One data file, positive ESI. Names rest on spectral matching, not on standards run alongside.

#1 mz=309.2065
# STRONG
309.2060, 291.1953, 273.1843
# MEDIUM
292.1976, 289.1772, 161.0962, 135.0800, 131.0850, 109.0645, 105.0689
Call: Ion formula C18H29O4+; adduct and structure open. Estimated probability 0.99. RT 172 s.
Annotated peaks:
- 105.0689 = C8H9+
- 109.0645 = C7H9O+
- 131.0850 = C10H11+
- 135.0800 = C9H11O+
- 161.0962 = C11H13O+
- 273.1843 = C18H25O2+ (2 H2O lost)
- 291.1953 = C18H27O3+ (H2O lost)
- 309.2060 = precursor

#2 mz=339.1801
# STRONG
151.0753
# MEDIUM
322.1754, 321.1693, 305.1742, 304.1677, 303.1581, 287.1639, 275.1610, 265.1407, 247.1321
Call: Ion formula C18H27O6+; adduct and structure open. Estimated probability 0.99. RT 175 s.
Annotated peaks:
- 151.0753 = C9H11O2+
- 247.1321 = C15H19O3+ (C3H8O3 lost)
- 303.1581 = C18H23O4+ (2 H2O lost)
- 304.1677 = C18H24O4+•
- 321.1693 = C18H25O5+ (H2O lost)

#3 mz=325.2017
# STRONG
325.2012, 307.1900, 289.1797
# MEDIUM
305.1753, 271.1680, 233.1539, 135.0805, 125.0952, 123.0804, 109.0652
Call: Ion formula probably C18H29O5+. Estimated probability 0.89. RT 176 s.
Annotated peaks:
- 109.0652 = C7H9O+
- 123.0804 = C8H11O+
- 125.0952 = C8H13O+
- 135.0805 = C9H11O+
- 233.1539 = C15H21O2+ (C3H8O3 lost)
- 271.1680 = C18H23O2+ (3 H2O lost)
- 289.1797 = C18H25O3+ (2 H2O lost)
- 307.1900 = C18H27O4+ (H2O lost)
- 325.2012 = precursor

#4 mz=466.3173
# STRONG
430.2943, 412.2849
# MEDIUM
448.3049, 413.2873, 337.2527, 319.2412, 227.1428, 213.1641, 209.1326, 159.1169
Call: [M+H]+ of glycocholic acid (C26H43NO6); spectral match. CC(CCC(O)=NCC(=O)O)C1CCC2C3C(O)CC4CC(O)CCC4(C)C3CC(O)C12C. RT 183 s.
Annotated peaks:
- 159.1169 = C12H15+
- 209.1326 = C16H17+
- 213.1641 = C16H21+
- 227.1428 = C16H19O+
- 319.2412 = C24H31+
- 337.2527 = C24H33O+
- 412.2849 = C26H38NO3+ (3 H2O lost)
- 430.2943 = C26H40NO4+ (2 H2O lost)
- 448.3049 = C26H42NO5+ (H2O lost)

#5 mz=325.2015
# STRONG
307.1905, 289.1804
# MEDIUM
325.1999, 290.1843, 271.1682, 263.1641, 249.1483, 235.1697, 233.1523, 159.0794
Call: Ion formula C18H29O5+; adduct and structure open. Estimated probability 1.00. RT 178 s.
Annotated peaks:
- 159.0794 = C11H11O+
- 233.1523 = C15H21O2+ (C3H8O3 lost)
- 235.1697 = C15H23O2+ (C3H6O3 lost)
- 249.1483 = C15H21O3+ (C3H8O2 lost)
- 263.1641 = C16H23O3+ (C2H6O2 lost)
- 271.1682 = C18H23O2+ (3 H2O lost)
- 289.1804 = C18H25O3+ (2 H2O lost)
- 307.1905 = C18H27O4+ (H2O lost)
- 325.1999 = precursor

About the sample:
Sample origin: Cyanobacteria
Mass spectrometer: maXis
Study: Cyanobacteria Plate 32 33 34
Repository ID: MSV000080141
